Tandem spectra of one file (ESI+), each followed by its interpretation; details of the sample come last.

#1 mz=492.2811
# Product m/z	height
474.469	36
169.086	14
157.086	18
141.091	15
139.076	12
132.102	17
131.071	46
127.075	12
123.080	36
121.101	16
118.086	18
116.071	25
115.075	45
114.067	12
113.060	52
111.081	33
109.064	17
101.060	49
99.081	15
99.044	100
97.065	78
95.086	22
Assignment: Composition C23H42NO10+; not identified further. Confidence 0.95. RT = 2.5 min.
Peak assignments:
- 169.086 C9H13O3+
- 157.086 C8H13O3+
- 141.091 C8H13O2+
- 139.076 C8H11O2+
- 131.071 C6H11O3+
- 127.075 C7H11O2+
- 123.080 C8H11O+
- 121.101 C9H13+
- 115.075 C6H11O2+
- 113.060 C6H9O2+
- 111.081 C7H11O+
- 109.064 C7H9O+
- 101.060 C5H9O2+
- 99.081 C6H11O+
- 99.044 C5H7O2+
- 97.065 C6H9O+
- 95.086 C7H11+

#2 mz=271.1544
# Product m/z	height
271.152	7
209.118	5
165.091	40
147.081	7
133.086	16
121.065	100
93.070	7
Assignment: Composition C14H23O5+; not identified further. Class: Phenol ethers. Confidence 1.00. RT = 6.3 min.
Peak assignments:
- 271.152 C14H23O5+ precursor
- 209.118 C12H17O3+ (loss of C2H6O2)
- 165.091 C10H13O2+ (loss of C4H10O3)
- 147.081 C10H11O+ (loss of C4H12O4)
- 133.086 C6H13O3+ (loss of C8H10O2)
- 121.065 C8H9O+ (loss of C6H14O4)
- 93.070 C7H9+ (loss of C7H14O5)

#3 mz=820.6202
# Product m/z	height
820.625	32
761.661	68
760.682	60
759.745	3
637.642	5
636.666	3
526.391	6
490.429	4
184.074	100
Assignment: ether phosphatidylcholine; PC O-40:6; C48H86NO7P; [M+H]+. RT = 21.4 min.
Peak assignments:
- 820.625 C48H87NO7P+ precursor
- 526.391 C33H52NO4+
- 184.074 C5H15NO4P+

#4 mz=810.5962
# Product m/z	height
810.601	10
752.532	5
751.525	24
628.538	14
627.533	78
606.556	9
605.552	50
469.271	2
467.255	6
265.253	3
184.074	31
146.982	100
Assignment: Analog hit: PC 34:1 | [M+Na]+ | delta +28.0313 | +C2H4. Ion C44H86NNaO8P+, neutral C44H86NO8P. Reads as C2H4 more (chain two carbons longer, or two methyls). The formula is firmer than the structure. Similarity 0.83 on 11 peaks. RT = 22.0 min.
Peak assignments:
- 810.601 C44H86NNaO8P+ precursor
- 751.525 C41H77NaO8P+ (loss of C3H9N)
- 605.552 C39H73O4+
- 467.255 C23H41NaO6P+
- 265.253 C18H33O+
- 146.982 C2H5NaO4P+

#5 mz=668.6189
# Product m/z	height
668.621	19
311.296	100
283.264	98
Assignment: Composition C41H82NO5+; not identified further. Confidence 0.95. RT = 23.3 min.
Peak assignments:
- 668.621 C41H82NO5+ precursor
- 311.296 C20H39O2+
- 283.264 C18H35O2+

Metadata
Species: Homo sapiens
MS platform: LTQ Velos ETD
Sample metadata: material: blood plasma; method: LC-MS/MS lipidomics positive mode; clinical group: reference population, no known metabolic disease
Data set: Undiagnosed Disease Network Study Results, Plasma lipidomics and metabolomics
